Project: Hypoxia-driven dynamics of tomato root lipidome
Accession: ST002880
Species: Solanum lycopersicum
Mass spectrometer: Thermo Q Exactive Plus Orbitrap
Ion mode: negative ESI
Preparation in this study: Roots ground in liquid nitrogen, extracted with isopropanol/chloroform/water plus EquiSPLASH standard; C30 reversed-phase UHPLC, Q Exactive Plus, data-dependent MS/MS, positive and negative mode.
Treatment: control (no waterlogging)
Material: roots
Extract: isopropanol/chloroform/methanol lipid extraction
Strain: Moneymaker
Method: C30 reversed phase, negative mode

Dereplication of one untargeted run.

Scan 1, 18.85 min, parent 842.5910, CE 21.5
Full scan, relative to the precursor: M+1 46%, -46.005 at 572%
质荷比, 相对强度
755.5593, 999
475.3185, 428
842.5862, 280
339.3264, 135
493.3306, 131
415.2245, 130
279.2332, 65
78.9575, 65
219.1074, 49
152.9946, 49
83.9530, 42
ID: Ion formula C46H85NO10P-; adduct and structure open. Likely class: Glycerophospholipids. Estimated probability 1.00.
Fragment ions: 279.2332 C18H31O2-; 339.3264 C22H43O2-; 415.2245 C21H36O6P-; 475.3185 C25H48O6P-; 493.3306 C25H50O7P-; 755.5593 C43H80O8P- (loss of C3H5NO2); 842.5862 C46H85NO10P- precursor

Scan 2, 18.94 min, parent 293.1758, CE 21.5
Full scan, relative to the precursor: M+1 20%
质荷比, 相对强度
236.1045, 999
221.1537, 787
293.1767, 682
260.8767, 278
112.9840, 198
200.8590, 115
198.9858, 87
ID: Likely formula C17H26O4 ([M-H]-, ion C17H25O4-). Estimated probability 0.97.
Candidates for C17H26O4 [M-H]-, with the chance of each: CC(C)(C)C1=CC(O)(CCC(=O)O)C=C(C(C)(C)C)C1=O, p=36%; CCOC(=O)C1=CC(O)(C(C)(C)C)C(=O)C(C(C)(C)C)=C1, p=4%; (3,5-ditert-butyl-4-hydroxyphenyl) 3-hydroxypropanoate, CC(C)(C)c1cc(OC(=O)CCO)cc(C(C)(C)C)c1O, p=4%; none of these, p=56%
Fragment ions: 221.1537 C14H21O2- (loss of C3H4O2); 236.1045 C13H16O4-•; 293.1767 C17H25O4- precursor

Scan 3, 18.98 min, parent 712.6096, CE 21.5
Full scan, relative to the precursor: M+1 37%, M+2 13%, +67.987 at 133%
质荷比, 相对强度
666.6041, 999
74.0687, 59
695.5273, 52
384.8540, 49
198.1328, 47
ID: Ion formula C42H82NO7-; adduct and structure open. Likely class: Sphingolipids. Estimated probability 0.94.
Fragment ions: 666.6041 C41H80NO5- (loss of CH2O2)

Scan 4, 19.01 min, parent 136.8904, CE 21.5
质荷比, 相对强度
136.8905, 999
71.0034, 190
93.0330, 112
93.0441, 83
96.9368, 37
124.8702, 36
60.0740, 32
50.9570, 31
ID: Unknown.

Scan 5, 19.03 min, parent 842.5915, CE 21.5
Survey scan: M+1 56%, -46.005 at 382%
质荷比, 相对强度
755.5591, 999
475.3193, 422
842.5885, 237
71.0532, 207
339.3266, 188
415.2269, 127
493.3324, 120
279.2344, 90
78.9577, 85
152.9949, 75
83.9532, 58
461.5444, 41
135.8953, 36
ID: Ion formula C46H85NO10P-; adduct and structure open. Likely class: Glycerophospholipids. Estimated probability 1.00.
Fragment ions: 152.9949 C3H6O5P-; 339.3266 C22H43O2-; 415.2269 C28H31O3-; 475.3193 C25H48O6P-; 493.3324 C28H48NO4P-•; 755.5591 C43H80O8P- (loss of C3H5NO2); 842.5885 C46H85NO10P- precursor

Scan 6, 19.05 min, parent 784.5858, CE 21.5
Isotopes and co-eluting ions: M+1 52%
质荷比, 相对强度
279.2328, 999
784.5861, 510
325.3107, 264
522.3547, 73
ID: [M-H]- of PE 18:2_21:0, C44H84NO8P (rule-based lipid annotation).
Fragment ions: 279.2328 C18H31O2-; 325.3107 C21H41O2-; 522.3547 C26H53NO7P-; 784.5861 C44H83NO8P- precursor

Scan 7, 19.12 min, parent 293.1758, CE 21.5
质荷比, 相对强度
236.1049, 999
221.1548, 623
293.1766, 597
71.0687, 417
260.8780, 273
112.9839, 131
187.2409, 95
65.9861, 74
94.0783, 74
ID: Likely formula C17H26O4 ([M-H]-, ion C17H25O4-). Estimated probability 0.94.
Fragment ions: 221.1548 C14H21O2- (loss of C3H4O2); 236.1049 C13H16O4-•; 293.1766 C17H25O4- precursor

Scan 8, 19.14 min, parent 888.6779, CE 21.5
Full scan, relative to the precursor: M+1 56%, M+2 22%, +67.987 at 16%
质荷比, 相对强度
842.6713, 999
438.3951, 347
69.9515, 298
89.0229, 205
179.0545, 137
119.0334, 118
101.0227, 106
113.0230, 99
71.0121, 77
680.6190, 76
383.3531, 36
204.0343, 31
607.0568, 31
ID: Ion formula C49H94NO12-; adduct and structure open. Likely class: Sphingolipids. Estimated probability 0.99.
Fragment ions: 438.3951 C27H52NO3-; 680.6190 C42H82NO5-; 842.6713 C48H92NO10- (loss of CH2O2)

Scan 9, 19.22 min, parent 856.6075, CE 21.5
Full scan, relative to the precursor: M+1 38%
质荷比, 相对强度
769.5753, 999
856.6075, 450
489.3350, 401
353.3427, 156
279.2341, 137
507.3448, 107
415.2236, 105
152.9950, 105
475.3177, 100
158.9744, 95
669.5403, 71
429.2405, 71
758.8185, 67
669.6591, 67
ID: Likely formula C47H88NO10P ([M-H]-, ion C47H87NO10P-). Likely class: Glycerophospholipids. Estimated probability 0.96.
Fragment ions: 152.9950 C3H6O5P-; 353.3427 C23H45O2-; 429.2405 C22H38O6P-; 475.3177 C25H48O6P-; 489.3350 C26H50O6P-; 507.3448 C26H52O7P-; 769.5753 C44H82O8P- (loss of C3H5NO2); 856.6075 C47H87NO10P- precursor

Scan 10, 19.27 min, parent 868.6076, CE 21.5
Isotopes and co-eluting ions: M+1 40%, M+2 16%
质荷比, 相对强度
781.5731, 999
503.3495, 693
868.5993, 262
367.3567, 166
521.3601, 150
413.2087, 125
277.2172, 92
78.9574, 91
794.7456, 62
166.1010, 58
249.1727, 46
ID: Likely formula C48H88NO10P ([M-H]-, ion C48H87NO10P-). Likely class: Glycerophospholipids. Estimated probability 0.99.
Fragment ions: 277.2172 C18H29O2-; 367.3567 C24H47O2-; 413.2087 C21H34O6P-; 503.3495 C27H52O6P-; 521.3601 C27H54O7P-; 781.5731 C45H82O8P- (loss of C3H5NO2); 868.5993 C48H87NO10P- precursor

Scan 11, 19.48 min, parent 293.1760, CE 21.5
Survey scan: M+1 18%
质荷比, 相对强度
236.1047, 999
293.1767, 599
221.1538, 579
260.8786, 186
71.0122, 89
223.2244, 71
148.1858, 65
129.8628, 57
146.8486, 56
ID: Likely formula C17H26O4 ([M-H]-, ion C17H25O4-). Estimated probability 0.98.
Candidates for C17H26O4 [M-H]-, with the chance of each: CC(C)(C)C1=CC(O)(CCC(=O)O)C=C(C(C)(C)C)C1=O, p=37%; CCOC(=O)C1=CC(O)(C(C)(C)C)C(=O)C(C(C)(C)C)=C1, p=4%; (3,5-ditert-butyl-4-hydroxyphenyl) 3-hydroxypropanoate, CC(C)(C)c1cc(OC(=O)CCO)cc(C(C)(C)C)c1O, p=4%; none of these, p=55%
Fragment ions: 221.1538 C14H21O2- (loss of C3H4O2); 236.1047 C13H16O4-•; 293.1767 C17H25O4- precursor

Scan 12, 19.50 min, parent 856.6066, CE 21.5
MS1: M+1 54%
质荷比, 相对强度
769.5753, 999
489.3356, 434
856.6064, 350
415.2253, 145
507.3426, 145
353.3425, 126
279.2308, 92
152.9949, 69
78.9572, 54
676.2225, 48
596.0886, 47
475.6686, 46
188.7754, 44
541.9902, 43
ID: Likely formula C47H88NO10P ([M-H]-, ion C47H87NO10P-). Likely class: Glycerophospholipids. Estimated probability 0.98.
Fragment ions: 152.9949 C3H6O5P-; 353.3425 C23H45O2-; 415.2253 C21H36O6P-; 489.3356 C26H50O6P-; 769.5753 C44H82O8P- (loss of C3H5NO2); 856.6064 C47H87NO10P- precursor

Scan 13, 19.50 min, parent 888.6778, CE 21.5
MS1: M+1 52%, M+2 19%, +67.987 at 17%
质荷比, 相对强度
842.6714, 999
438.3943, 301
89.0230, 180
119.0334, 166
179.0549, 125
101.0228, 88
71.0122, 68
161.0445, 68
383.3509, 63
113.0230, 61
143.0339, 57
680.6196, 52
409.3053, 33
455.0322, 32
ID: Ion formula C49H94NO12-; adduct and structure open. Likely class: Sphingolipids. Estimated probability 0.99.
Fragment ions: 143.0339 C6H7O4-; 161.0445 C6H9O5-; 179.0549 C6H11O6-; 438.3943 C27H52NO3-; 680.6196 C42H82NO5-; 842.6714 C48H92NO10- (loss of CH2O2)

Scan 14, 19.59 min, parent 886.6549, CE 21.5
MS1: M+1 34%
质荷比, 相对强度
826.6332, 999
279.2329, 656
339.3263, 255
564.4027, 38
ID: PC 18:2_22:0, C48H92NO8P, [M+HCOO]-; phosphatidylcholine by its class-specific fragments.
Fragment ions: 279.2329 C18H31O2-; 339.3263 C22H43O2-; 826.6332 C47H89NO8P- (loss of C2H4O2)

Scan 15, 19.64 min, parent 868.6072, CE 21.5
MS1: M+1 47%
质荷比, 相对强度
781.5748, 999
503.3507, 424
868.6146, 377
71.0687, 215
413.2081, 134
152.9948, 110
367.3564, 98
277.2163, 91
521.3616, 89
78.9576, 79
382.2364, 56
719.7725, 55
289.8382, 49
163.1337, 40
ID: Likely formula C48H88NO10P ([M-H]-, ion C48H87NO10P-). Likely class: Glycerophospholipids. Estimated probability 0.98.
Fragment ions: 152.9948 C3H6O5P-; 163.1337 C8H19O3-; 277.2163 C18H29O2-; 382.2364 C17H37NO6P-; 413.2081 C21H34O6P-; 503.3507 C27H52O6P-; 521.3616 C27H54O7P-; 781.5748 C45H82O8P- (loss of C3H5NO2); 868.6146 C48H87NO10P- precursor

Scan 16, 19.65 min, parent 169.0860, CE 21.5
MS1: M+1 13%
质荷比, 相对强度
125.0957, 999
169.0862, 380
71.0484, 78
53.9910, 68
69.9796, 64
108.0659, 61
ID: No confident match or formula.

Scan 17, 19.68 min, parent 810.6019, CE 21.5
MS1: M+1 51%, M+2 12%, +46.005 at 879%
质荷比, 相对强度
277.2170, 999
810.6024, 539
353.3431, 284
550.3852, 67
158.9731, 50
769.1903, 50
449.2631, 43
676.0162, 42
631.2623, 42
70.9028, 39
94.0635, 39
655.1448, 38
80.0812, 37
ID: Likely formula C46H86NO8P ([M-H]-, ion C46H85NO8P-). Likely class: Glycerophospholipids. Estimated probability 0.95.
Fragment ions: 277.2170 C18H29O2-; 353.3431 C23H45O2-; 810.6024 C46H85NO8P- precursor

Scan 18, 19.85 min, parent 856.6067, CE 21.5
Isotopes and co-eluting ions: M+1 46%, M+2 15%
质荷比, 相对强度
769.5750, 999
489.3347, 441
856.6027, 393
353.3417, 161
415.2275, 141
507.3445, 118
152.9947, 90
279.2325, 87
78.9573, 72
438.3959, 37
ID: Likely formula C47H88NO10P ([M-H]-, ion C47H87NO10P-). Likely class: Glycerophospholipids. Estimated probability 0.99.
Fragment ions: 152.9947 C3H6O5P-; 279.2325 C18H31O2-; 353.3417 C23H45O2-; 415.2275 C28H31O3-; 489.3347 C26H50O6P-; 507.3445 C26H52O7P-; 769.5750 C44H82O8P- (loss of C3H5NO2); 856.6027 C47H87NO10P- precursor

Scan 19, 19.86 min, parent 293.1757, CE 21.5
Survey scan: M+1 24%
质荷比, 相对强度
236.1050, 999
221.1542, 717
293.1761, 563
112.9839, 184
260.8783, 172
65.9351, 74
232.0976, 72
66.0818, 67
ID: Likely formula C17H26O4 ([M-H]-, ion C17H25O4-). Estimated probability 0.97.
Candidates for C17H26O4 [M-H]-, with the chance of each: CC(C)(C)C1=CC(O)(CCC(=O)O)C=C(C(C)(C)C)C1=O, p=36%; CCOC(=O)C1=CC(O)(C(C)(C)C)C(=O)C(C(C)(C)C)=C1, p=4%; (3,5-ditert-butyl-4-hydroxyphenyl) 3-hydroxypropanoate, CC(C)(C)c1cc(OC(=O)CCO)cc(C(C)(C)C)c1O, p=4%; none of these, p=56%
Fragment ions: 221.1542 C14H21O2- (loss of C3H4O2); 236.1050 C13H16O4-•; 293.1761 C17H25O4- precursor

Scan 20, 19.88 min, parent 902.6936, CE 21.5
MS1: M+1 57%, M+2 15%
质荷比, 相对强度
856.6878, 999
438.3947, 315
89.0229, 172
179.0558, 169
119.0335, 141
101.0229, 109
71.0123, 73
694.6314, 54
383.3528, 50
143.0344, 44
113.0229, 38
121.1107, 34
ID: Ion formula C50H96NO12-; adduct and structure open. Likely class: Sphingolipids. Estimated probability 0.99.
Fragment ions: 143.0344 C6H7O4-; 179.0558 C6H11O6-; 383.3528 C24H47O3-; 438.3947 C27H52NO3-; 856.6878 C49H94NO10- (loss of CH2O2)

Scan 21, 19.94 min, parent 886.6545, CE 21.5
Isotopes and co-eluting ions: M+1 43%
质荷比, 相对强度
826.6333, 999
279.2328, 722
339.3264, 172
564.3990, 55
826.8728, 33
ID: Lipid: PC 18:2_22:0 (C48H92NO8P, [M+HCOO]-).
Fragment ions: 279.2328 C18H31O2-; 339.3264 C22H43O2-; 826.6333 C47H89NO8P- (loss of C2H4O2)

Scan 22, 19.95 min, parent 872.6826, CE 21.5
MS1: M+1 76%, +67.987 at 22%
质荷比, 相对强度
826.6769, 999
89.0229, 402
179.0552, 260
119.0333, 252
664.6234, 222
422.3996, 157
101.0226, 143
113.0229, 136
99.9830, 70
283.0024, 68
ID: Ion formula C49H94NO11-; adduct and structure open. Estimated probability 0.98.
Fragment ions: 179.0552 C6H11O6-; 422.3996 C27H52NO2-; 664.6234 C42H82NO4-; 826.6769 C48H92NO9- (loss of CH2O2)

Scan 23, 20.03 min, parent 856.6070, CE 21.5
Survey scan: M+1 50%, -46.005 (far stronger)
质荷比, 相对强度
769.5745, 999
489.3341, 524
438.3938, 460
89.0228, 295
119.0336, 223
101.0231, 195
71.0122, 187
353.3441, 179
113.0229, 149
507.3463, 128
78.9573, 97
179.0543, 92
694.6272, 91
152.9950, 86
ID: Ion formula C47H87NO10P-; adduct and structure open. Likely class: Glycerophospholipids. Estimated probability 0.98.
Fragment ions: 152.9950 C3H6O5P-; 438.3938 C27H52NO3-; 489.3341 C26H50O6P-; 507.3463 C26H52O7P-; 694.6272 C43H85NO3P- (loss of C4H2O7); 769.5745 C44H82O8P- (loss of C3H5NO2)

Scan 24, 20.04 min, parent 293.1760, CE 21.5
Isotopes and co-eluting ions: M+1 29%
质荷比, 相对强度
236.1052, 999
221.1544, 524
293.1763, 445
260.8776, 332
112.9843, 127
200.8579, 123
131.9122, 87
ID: Likely formula C17H26O4 ([M-H]-, ion C17H25O4-). Estimated probability 0.97.
Candidates for C17H26O4 [M-H]-, with the chance of each: CC(C)(C)C1=CC(O)(CCC(=O)O)C=C(C(C)(C)C)C1=O, p=36%; CCOC(=O)C1=CC(O)(C(C)(C)C)C(=O)C(C(C)(C)C)=C1, p=4%; (3,5-ditert-butyl-4-hydroxyphenyl) 3-hydroxypropanoate, CC(C)(C)c1cc(OC(=O)CCO)cc(C(C)(C)C)c1O, p=4%; none of these, p=56%
Fragment ions: 221.1544 C14H21O2- (loss of C3H4O2); 236.1052 C13H16O4-•; 293.1763 C17H25O4- precursor

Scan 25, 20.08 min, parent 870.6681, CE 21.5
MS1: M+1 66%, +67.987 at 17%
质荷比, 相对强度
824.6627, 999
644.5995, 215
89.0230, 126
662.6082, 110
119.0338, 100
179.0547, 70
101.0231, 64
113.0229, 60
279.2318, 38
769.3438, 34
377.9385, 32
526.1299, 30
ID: Ion formula C49H92NO11-; adduct and structure open. Likely class: Sphingolipids. Estimated probability 1.00.
Fragment ions: 644.5995 C42H78NO3-; 662.6082 C42H80NO4-; 824.6627 C48H90NO9- (loss of CH2O2)

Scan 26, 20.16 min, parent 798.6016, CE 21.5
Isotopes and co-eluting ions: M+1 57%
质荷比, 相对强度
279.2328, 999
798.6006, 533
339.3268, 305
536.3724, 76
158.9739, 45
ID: phosphatidylethanolamine; PE 18:2_22:0; C45H86NO8P; [M-H]-.
Fragment ions: 279.2328 C18H31O2-; 339.3268 C22H43O2-; 536.3724 C27H55NO7P-; 798.6006 C45H85NO8P- precursor

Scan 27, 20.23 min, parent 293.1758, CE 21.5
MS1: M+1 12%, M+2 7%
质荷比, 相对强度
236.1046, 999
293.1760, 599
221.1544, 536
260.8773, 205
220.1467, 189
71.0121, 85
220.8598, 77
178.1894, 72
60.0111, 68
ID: Likely formula C17H26O4 ([M-H]-, ion C17H25O4-). Estimated probability 0.99.
Candidates for C17H26O4 [M-H]-, with the chance of each: CC(C)(C)C1=CC(O)(CCC(=O)O)C=C(C(C)(C)C)C1=O, p=37%; CCOC(=O)C1=CC(O)(C(C)(C)C)C(=O)C(C(C)(C)C)=C1, p=4%; (3,5-ditert-butyl-4-hydroxyphenyl) 3-hydroxypropanoate, CC(C)(C)c1cc(OC(=O)CCO)cc(C(C)(C)C)c1O, p=4%; none of these, p=55%
Fragment ions: 220.1467 C14H20O2-•; 221.1544 C14H21O2- (loss of C3H4O2); 236.1046 C13H16O4-•; 293.1760 C17H25O4- precursor

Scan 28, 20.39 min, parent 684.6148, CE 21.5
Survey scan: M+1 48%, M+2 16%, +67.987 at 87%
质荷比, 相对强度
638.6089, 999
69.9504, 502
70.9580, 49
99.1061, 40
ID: Ion formula C41H82NO6-; adduct and structure open. Likely class: Sphingolipids. Estimated probability 0.96.
Fragment ions: 638.6089 C40H80NO4- (loss of CH2O2)

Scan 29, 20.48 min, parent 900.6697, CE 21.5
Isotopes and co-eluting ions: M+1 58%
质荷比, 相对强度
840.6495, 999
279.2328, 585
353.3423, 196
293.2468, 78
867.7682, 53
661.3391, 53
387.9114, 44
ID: phosphatidylcholine; PC 18:2_23:0; C49H94NO8P; [M+HCOO]-.
Fragment ions: 279.2328 C18H31O2-; 353.3423 C23H45O2-; 840.6495 C48H91NO8P- (loss of C2H4O2)

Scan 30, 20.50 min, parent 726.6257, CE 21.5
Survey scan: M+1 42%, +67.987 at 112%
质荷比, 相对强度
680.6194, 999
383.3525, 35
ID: Ion formula C43H84NO7-; adduct and structure open. Likely class: Sphingolipids. Estimated probability 0.99.
Fragment ions: 680.6194 C42H82NO5- (loss of CH2O2)
